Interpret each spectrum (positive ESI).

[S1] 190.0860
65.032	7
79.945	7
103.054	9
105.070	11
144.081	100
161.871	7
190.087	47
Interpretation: C11H12NO2+; most likely C11H11NO2 as [M+H]+. No structure assigned. Estimated probability 0.92. Elutes at 282 s. CE 50.
Annotated peaks: 103.054 = C8H7+ loss of C3H5NO2 | 105.070 = C8H9+ loss of C3H3NO2 | 144.081 = C10H10N+ loss of CH2O2 | 190.087 = C11H12NO2+ (precursor)
Structure candidates for C11H11NO2 [M+H]+, most likely first: 4-ethynylphenylalanine, C#Cc1ccc(CC(N)C(=O)O)cc1, p=27% | 3-ethynyl-phenylalanine, C#Cc1cccc(CC(N)C(=O)O)c1, p=5% | not listed, p=68%

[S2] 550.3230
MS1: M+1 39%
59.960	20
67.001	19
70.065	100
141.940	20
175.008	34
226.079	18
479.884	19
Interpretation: No confident match or formula. Elutes at 282 s. CE 50.

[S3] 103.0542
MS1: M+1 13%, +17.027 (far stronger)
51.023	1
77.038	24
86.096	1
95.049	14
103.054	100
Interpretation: The ion is C8H7+. Estimated probability 1.00. Elutes at 285 s. CE 50.
Annotated peaks: 77.038 = C6H5+ loss of C2H2 | 103.054 = C8H7+ (precursor)

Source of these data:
Source: Escherichia coli
MS platform: Thermo Orbitrap Exploris 240
Sample metadata: material: culture supernatant; dose: 4x MIC; time: 2 h; strain: clinical isolate
Data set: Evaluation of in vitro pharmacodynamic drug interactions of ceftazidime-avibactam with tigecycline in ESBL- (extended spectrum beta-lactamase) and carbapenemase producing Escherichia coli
